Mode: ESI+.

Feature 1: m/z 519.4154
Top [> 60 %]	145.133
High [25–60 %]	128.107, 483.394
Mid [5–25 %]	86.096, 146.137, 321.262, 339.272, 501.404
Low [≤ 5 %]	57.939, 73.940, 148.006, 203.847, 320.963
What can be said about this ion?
C31H55N2O4+; most likely C31H54N2O4 as [M+H]+. No structure assigned. Likely class: Steroids and steroid derivatives. Estimated probability 0.93. RT = 4.7 min.
Structure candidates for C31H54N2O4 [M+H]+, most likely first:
0.20 CC(=O)NCCCCCNC(=O)CCC(C)C1CCC2C3CCC4CC(O)CCC4(C)C3CC(O)C12C (in silico)
0.04 CC(=O)NCCCCCNC(=O)CCC(C)C1CCC2C3CC(O)C4CC(O)CCC4(C)C3CCC12C (in silico)
0.76 something else
Peaks:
86.096: C5H12N+
128.107: C7H14NO+
145.133: C7H17N2O+
483.394: C31H51N2O2+ (2 H2O lost)
501.404: C31H53N2O3+ (H2O lost)

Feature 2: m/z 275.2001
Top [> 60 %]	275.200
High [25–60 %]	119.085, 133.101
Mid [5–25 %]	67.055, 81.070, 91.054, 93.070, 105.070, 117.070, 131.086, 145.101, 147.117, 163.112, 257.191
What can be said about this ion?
Ion formula C18H27O2+; adduct and structure open. Likely class: Fatty Acyls. Estimated probability 1.00. RT = 4.7 min.
Peaks:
67.055: C5H7+
81.070: C6H9+ (C12H18O2 lost)
91.054: C7H7+ (C11H20O2 lost)
93.070: C7H9+ (C11H18O2 lost)
105.070: C8H9+ (C10H18O2 lost)
117.070: C9H9+ (C9H18O2 lost)
119.085: C9H11+ (C9H16O2 lost)
131.086: C10H11+ (C8H16O2 lost)
133.101: C10H13+ (C8H14O2 lost)
145.101: C11H13+ (C7H14O2 lost)
147.117: C11H15+ (C7H12O2 lost)
163.112: C11H15O+ (C7H12O lost)
257.191: C18H25O+ (H2O lost)
275.200: C18H27O2+ precursor

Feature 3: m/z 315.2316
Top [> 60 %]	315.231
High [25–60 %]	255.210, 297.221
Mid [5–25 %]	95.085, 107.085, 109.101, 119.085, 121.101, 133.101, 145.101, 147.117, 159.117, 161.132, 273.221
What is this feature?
Ion formula C21H31O2+; adduct and structure open. Likely class: Steroids and steroid derivatives. Estimated probability 1.00. RT = 4.8 min.
Peaks:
95.085: C7H11+
107.085: C8H11+
109.101: C8H13+
119.085: C9H11+ (C12H20O2 lost)
121.101: C9H13+ (C12H18O2 lost)
133.101: C10H13+ (C11H18O2 lost)
145.101: C11H13+ (C10H18O2 lost)
147.117: C11H15+ (C10H16O2 lost)
159.117: C12H15+ (C9H16O2 lost)
161.132: C12H17+ (C9H14O2 lost)
255.210: C19H27+ (C2H4O2 lost)
273.221: C19H29O+ (C2H2O lost)
297.221: C21H29O+ (H2O lost)
315.231: C21H31O2+ precursor

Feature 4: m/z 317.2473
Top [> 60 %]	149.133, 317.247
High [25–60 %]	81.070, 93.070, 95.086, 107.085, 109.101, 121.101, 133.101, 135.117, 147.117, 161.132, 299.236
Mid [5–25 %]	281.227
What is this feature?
Ion formula C21H33O2+; adduct and structure open. Estimated probability 1.00. RT = 4.8 min.
Peaks:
81.070: C6H9+
93.070: C7H9+
95.086: C7H11+
107.085: C8H11+
109.101: C8H13+
121.101: C9H13+ (C12H20O2 lost)
133.101: C10H13+ (C11H20O2 lost)
135.117: C10H15+ (C11H18O2 lost)
147.117: C11H15+ (C10H18O2 lost)
149.133: C11H17+ (C10H16O2 lost)
161.132: C12H17+ (C9H16O2 lost)
281.227: C21H29+ (2 H2O lost)
299.236: C21H31O+ (H2O lost)
317.247: C21H33O2+ precursor

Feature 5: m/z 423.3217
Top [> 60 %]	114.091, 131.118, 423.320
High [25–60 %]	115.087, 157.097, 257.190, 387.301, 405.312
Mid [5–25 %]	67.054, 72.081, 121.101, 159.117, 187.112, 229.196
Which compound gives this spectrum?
C24H43N2O4+; most likely C24H42N2O4 as [M+H]+. No structure assigned. Estimated probability 0.87. RT = 4.8 min.
Peaks:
67.054: C5H7+
72.081: C4H10N+
114.091: C6H12NO+
115.087: C5H11N2O+
121.101: C9H13+
131.118: C6H15N2O+
157.097: C7H13N2O2+
159.117: C12H15+
187.112: C13H15O+
229.196: C17H25+ (C7H18N2O4 lost)
387.301: C24H39N2O2+ (2 H2O lost)
405.312: C24H41N2O3+ (H2O lost)
423.320: C24H43N2O4+ precursor

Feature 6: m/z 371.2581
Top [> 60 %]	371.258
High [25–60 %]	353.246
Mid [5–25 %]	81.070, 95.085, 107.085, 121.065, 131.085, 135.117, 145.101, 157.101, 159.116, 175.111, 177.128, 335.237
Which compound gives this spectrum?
Ion formula C24H35O3+; adduct and structure open. Likely class: Steroids and steroid derivatives. Estimated probability 1.00. RT = 4.9 min.
Structure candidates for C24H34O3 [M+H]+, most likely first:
0.05 CC(CCC(=O)O)C1CCC2C3C(=O)C=C4C=CCCC4(C)C3CCC12C (in silico)
0.05 3-Oxo-5beta-chola-7,9(11)-dien-24-oic Acid, CC(CCC(=O)O)C1CCC2C3=CCC4CC(=O)CCC4(C)C3=CCC21C
0.90 something else
Peaks:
81.070: C6H9+
95.085: C7H11+
107.085: C8H11+
121.065: C8H9O+
131.085: C10H11+
135.117: C10H15+
145.101: C11H13+
157.101: C12H13+
159.116: C12H15+
175.111: C12H15O+ (C12H20O2 lost)
177.128: C12H17O+ (C12H18O2 lost)
335.237: C24H31O+ (2 H2O lost)
353.246: C24H33O2+ (H2O lost)
371.258: C24H35O3+ precursor

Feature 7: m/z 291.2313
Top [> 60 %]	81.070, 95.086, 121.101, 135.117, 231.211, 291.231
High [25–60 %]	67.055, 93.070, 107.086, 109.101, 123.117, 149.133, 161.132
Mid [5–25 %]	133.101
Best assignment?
Ion formula C19H31O2+; adduct and structure open. Estimated probability 0.99. RT = 4.9 min.
Peaks:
67.055: C5H7+
81.070: C6H9+
93.070: C7H9+ (C12H22O2 lost)
95.086: C7H11+ (C12H20O2 lost)
107.086: C8H11+ (C11H20O2 lost)
109.101: C8H13+ (C11H18O2 lost)
121.101: C9H13+ (C10H18O2 lost)
123.117: C9H15+ (C10H16O2 lost)
133.101: C10H13+ (C9H18O2 lost)
135.117: C10H15+ (C9H16O2 lost)
149.133: C11H17+ (C8H14O2 lost)
161.132: C12H17+ (C7H14O2 lost)
231.211: C17H27+ (C2H4O2 lost)
291.231: C19H31O2+ precursor

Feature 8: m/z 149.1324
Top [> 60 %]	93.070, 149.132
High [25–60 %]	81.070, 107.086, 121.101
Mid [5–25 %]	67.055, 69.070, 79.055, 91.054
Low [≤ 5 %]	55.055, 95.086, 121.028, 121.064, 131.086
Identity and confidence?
Ion formula C11H17+; adduct and structure open. Estimated probability 1.00. RT = 4.9 min.
Peaks:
67.055: C5H7+ (C6H10 lost)
69.070: C5H9+ (C6H8 lost)
79.055: C6H7+ (C5H10 lost)
81.070: C6H9+ (C5H8 lost)
91.054: C7H7+ (C4H10 lost)
93.070: C7H9+ (C4H8 lost)
107.086: C8H11+ (C3H6 lost)
121.101: C9H13+ (C2H4 lost)
149.132: C11H17+ precursor

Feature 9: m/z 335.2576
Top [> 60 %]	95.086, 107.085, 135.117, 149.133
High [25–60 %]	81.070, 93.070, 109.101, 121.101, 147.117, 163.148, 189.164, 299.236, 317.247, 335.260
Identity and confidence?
Ion formula C21H35O3+; adduct and structure open. Estimated probability 1.00. RT = 4.9 min.
Peaks:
81.070: C6H9+
93.070: C7H9+
95.086: C7H11+
107.085: C8H11+
109.101: C8H13+
121.101: C9H13+
135.117: C10H15+
147.117: C11H15+ (C10H20O3 lost)
149.133: C11H17+ (C10H18O3 lost)
163.148: C12H19+ (C9H16O3 lost)
189.164: C14H21+ (C7H14O3 lost)
299.236: C21H31O+ (2 H2O lost)
317.247: C21H33O2+ (H2O lost)
335.260: C21H35O3+ precursor

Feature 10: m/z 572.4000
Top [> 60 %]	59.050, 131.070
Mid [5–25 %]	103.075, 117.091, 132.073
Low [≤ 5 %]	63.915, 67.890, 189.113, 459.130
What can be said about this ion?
C27H58NO11+; most likely C27H54O11 as [M+NH4]+. No structure assigned. Estimated probability 0.99. RT = 4.9 min.
Structure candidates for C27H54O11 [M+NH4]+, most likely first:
0.10 CC(O)COC(C)COC(C)COC(C)COC(C)COC(C)COC(C)COC(C)COC(C)C(=O)O (in silico)
0.08 CC(O)COC(C)COC(C)COC(C)C(=O)OC(C)COC(C)COC(C)COC(C)COC(C)CO
0.07 CC(O)COC(C)COC(C)COC(C)COC(C)COC(C)COC(C)COC(C)COCCC(=O)O
0.75 something else
Peaks:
59.050: C3H7O+
103.075: C5H11O2+
117.091: C6H13O2+
131.070: C6H11O3+
189.113: C9H17O4+

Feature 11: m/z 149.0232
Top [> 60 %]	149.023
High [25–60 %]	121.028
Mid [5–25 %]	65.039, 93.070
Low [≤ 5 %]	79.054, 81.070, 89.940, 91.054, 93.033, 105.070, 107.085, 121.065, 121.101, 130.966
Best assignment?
Ion formula C8H5O3+; adduct and structure open. Estimated probability 1.00. RT = 5.0 min.
Peaks:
65.039: C5H5+ (C3O3 lost)
93.033: C6H5O+ (C2O2 lost)
121.028: C7H5O2+ (CO lost)
149.023: C8H5O3+ precursor

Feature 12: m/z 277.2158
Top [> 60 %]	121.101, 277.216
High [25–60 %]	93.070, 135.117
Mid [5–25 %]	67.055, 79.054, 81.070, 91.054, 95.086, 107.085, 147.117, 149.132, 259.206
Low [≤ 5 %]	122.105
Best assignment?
Ion formula C18H29O2+; adduct and structure open. Likely class: Fatty Acyls. Estimated probability 1.00. RT = 5.0 min.
Peaks:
67.055: C5H7+
79.054: C6H7+ (C12H22O2 lost)
81.070: C6H9+ (C12H20O2 lost)
91.054: C7H7+ (C11H22O2 lost)
93.070: C7H9+ (C11H20O2 lost)
95.086: C7H11+ (C11H18O2 lost)
107.085: C8H11+ (C10H18O2 lost)
121.101: C9H13+ (C9H16O2 lost)
135.117: C10H15+ (C8H14O2 lost)
147.117: C11H15+ (C7H14O2 lost)
149.132: C11H17+ (C7H12O2 lost)
259.206: C18H27O+ (H2O lost)
277.216: C18H29O2+ precursor

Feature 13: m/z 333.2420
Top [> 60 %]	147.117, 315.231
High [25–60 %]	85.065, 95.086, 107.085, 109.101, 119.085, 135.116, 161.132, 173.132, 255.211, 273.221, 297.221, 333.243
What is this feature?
C21H33O3+; most likely C21H32O3 as [M+H]+. No structure assigned. Estimated probability 0.87. RT = 5.1 min.
Structure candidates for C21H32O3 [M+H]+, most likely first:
0.24 Alfaxalone, CC(=O)C1CCC2C3CCC4CC(O)CCC4(C)C3C(=O)CC12C
0.06 CC(=O)C1CCC2C3CCC4CCC(O)CC4(C)C3C(=O)CC12C
0.05 CC(=O)C1CCC2C3CCC4CCCC(O)C4(C)C3C(=O)CC12C
0.05 CC(=O)C1CCC2C3CCC4CC(O)C(=O)CC4(C)C3CCC12C
0.03 CC(=O)C1CCC2(C)C(CCC3C4CCC(=O)OC4(C)CCC32)C1 (in silico)
0.57 something else
Peaks:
85.065: C5H9O+
95.086: C7H11+
107.085: C8H11+
109.101: C8H13+
119.085: C9H11+
135.116: C10H15+ (C11H18O3 lost)
147.117: C11H15+ (C10H18O3 lost)
161.132: C12H17+ (C9H16O3 lost)
173.132: C13H17+ (C8H16O3 lost)
255.211: C19H27+ (C2H6O3 lost)
273.221: C19H29O+ (C2H4O2 lost)
297.221: C21H29O+ (2 H2O lost)
315.231: C21H31O2+ (H2O lost)
333.243: C21H33O3+ precursor

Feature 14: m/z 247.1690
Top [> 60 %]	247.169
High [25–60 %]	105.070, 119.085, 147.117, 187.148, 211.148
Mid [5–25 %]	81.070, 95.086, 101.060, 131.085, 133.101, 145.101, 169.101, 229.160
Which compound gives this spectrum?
Ion formula C16H23O2+; adduct and structure open. Estimated probability 1.00. RT = 5.1 min.
Peaks:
81.070: C6H9+ (C10H14O2 lost)
95.086: C7H11+ (C9H12O2 lost)
101.060: C5H9O2+ (C11H14 lost)
105.070: C8H9+ (C8H14O2 lost)
119.085: C9H11+ (C7H12O2 lost)
131.085: C10H11+ (C6H12O2 lost)
133.101: C10H13+ (C6H10O2 lost)
145.101: C11H13+ (C5H10O2 lost)
147.117: C11H15+ (C5H8O2 lost)
169.101: C13H13+ (C3H10O2 lost)
187.148: C14H19+ (C2H4O2 lost)
211.148: C16H19+ (2 H2O lost)
247.169: C16H23O2+ precursor

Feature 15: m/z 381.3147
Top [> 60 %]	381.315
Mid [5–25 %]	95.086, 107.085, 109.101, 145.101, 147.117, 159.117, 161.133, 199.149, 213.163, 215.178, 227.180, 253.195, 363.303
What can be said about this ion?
Ion formula C27H41O+; adduct and structure open. Estimated probability 0.99. RT = 5.1 min.
Structure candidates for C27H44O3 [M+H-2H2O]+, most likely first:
0.10 CC(C)C(=O)CCC(C)C1CC(O)C2C3CC=C4CC(O)CCC4(C)C3CCC12C
0.04 Secalciferol, C=C1CCC(O)CC1=CC=C1CCCC2(C)C1CCC2C(C)CCC(O)C(C)(C)O
0.03 CC(C)C(=O)CCC(C)C1C(O)CC2C3CC=C4CC(O)CCC4(C)C3CCC21C
0.83 something else
Peaks:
95.086: C7H11+
107.085: C8H11+
109.101: C8H13+
145.101: C11H13+
147.117: C11H15+
159.117: C12H15+
161.133: C12H17+
199.149: C15H19+ (C12H22O lost)
213.163: C16H21+ (C11H20O lost)
227.180: C17H23+ (C10H18O lost)
253.195: C19H25+ (C8H16O lost)
363.303: C27H39+ (H2O lost)
381.315: C27H41O+ precursor

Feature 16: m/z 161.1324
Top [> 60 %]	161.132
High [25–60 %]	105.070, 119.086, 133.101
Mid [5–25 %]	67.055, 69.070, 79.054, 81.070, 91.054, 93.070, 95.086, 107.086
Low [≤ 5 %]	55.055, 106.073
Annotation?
Ion formula C12H17+; adduct and structure open. Estimated probability 0.99. RT = 5.1 min.
Peaks:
55.055: C4H7+ (C8H10 lost)
67.055: C5H7+ (C7H10 lost)
69.070: C5H9+ (C7H8 lost)
79.054: C6H7+ (C6H10 lost)
81.070: C6H9+ (C6H8 lost)
91.054: C7H7+ (C5H10 lost)
93.070: C7H9+ (C5H8 lost)
95.086: C7H11+ (C5H6 lost)
105.070: C8H9+ (C4H8 lost)
107.086: C8H11+ (C4H6 lost)
119.086: C9H11+ (C3H6 lost)
133.101: C10H13+ (C2H4 lost)
161.132: C12H17+ precursor

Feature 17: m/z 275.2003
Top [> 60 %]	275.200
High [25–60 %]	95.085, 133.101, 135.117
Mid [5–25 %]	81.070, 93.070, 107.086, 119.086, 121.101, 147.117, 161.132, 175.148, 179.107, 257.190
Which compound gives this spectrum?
Ion formula C18H27O2+; adduct and structure open. Estimated probability 1.00. RT = 5.1 min.
Peaks:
81.070: C6H9+ (C12H18O2 lost)
93.070: C7H9+ (C11H18O2 lost)
95.085: C7H11+ (C11H16O2 lost)
107.086: C8H11+ (C10H16O2 lost)
119.086: C9H11+ (C9H16O2 lost)
121.101: C9H13+ (C9H14O2 lost)
133.101: C10H13+ (C8H14O2 lost)
135.117: C10H15+ (C8H12O2 lost)
147.117: C11H15+ (C7H12O2 lost)
161.132: C12H17+ (C6H10O2 lost)
175.148: C13H19+ (C5H8O2 lost)
179.107: C11H15O2+ (C7H12 lost)
257.190: C18H25O+ (H2O lost)
275.200: C18H27O2+ precursor

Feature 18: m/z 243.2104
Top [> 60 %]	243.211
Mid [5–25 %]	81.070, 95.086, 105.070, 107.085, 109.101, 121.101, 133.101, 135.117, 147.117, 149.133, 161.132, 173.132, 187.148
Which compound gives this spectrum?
Ion formula C18H27+; adduct and structure open. Estimated probability 1.00. RT = 5.1 min.
Peaks:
81.070: C6H9+ (C12H18 lost)
95.086: C7H11+ (C11H16 lost)
105.070: C8H9+ (C10H18 lost)
107.085: C8H11+ (C10H16 lost)
109.101: C8H13+ (C10H14 lost)
121.101: C9H13+ (C9H14 lost)
133.101: C10H13+ (C8H14 lost)
135.117: C10H15+ (C8H12 lost)
147.117: C11H15+ (C7H12 lost)
149.133: C11H17+ (C7H10 lost)
161.132: C12H17+ (C6H10 lost)
173.132: C13H17+ (C5H10 lost)
187.148: C14H19+ (C4H8 lost)
243.211: C18H27+ precursor

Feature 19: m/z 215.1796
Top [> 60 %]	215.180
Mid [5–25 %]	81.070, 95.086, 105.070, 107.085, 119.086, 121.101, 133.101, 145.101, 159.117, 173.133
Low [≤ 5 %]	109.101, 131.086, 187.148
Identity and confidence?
Ion formula C16H23+; adduct and structure open. Estimated probability 1.00. RT = 5.1 min.
Peaks:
81.070: C6H9+ (C10H14 lost)
95.086: C7H11+ (C9H12 lost)
105.070: C8H9+ (C8H14 lost)
107.085: C8H11+ (C8H12 lost)
109.101: C8H13+ (C8H10 lost)
119.086: C9H11+ (C7H12 lost)
121.101: C9H13+ (C7H10 lost)
131.086: C10H11+ (C6H12 lost)
133.101: C10H13+ (C6H10 lost)
145.101: C11H13+ (C5H10 lost)
159.117: C12H15+ (C4H8 lost)
173.133: C13H17+ (C3H6 lost)
187.148: C14H19+ (C2H4 lost)
215.180: C16H23+ precursor

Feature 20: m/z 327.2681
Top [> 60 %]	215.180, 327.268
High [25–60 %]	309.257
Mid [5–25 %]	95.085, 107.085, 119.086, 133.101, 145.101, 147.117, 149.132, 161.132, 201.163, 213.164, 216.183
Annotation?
Ion formula C23H35O+; adduct and structure open. Likely class: Steroids and steroid derivatives. Estimated probability 1.00. RT = 5.1 min.
Structure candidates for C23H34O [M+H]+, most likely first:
0.07 C=C1C=CCC23CCC4C(CCC5CC(O)CCC54C)C2CCC13
0.06 C#CC(C)C1CCC2C3CC=C4CC(O)CCC4(C)C3CCC12C
0.03 CC1CC(O)CC2CCC3=C4CCC5CCCCC5C4=CCC3C12
0.84 something else
Peaks:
95.085: C7H11+
107.085: C8H11+
119.086: C9H11+
133.101: C10H13+ (C13H22O lost)
145.101: C11H13+ (C12H22O lost)
147.117: C11H15+ (C12H20O lost)
149.132: C11H17+ (C12H18O lost)
161.132: C12H17+ (C11H18O lost)
201.163: C15H21+ (C8H14O lost)
213.164: C16H21+ (C7H14O lost)
215.180: C16H23+ (C7H12O lost)
309.257: C23H33+ (H2O lost)
327.268: C23H35O+ precursor

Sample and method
Species: Rattus
MS platform: Q Exactive
Study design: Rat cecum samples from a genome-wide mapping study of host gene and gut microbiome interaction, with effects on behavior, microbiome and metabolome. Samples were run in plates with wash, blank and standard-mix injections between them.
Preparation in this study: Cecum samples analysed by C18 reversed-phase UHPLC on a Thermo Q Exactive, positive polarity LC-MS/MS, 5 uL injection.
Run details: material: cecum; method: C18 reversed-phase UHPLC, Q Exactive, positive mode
Project: SEED - Rat Cecum
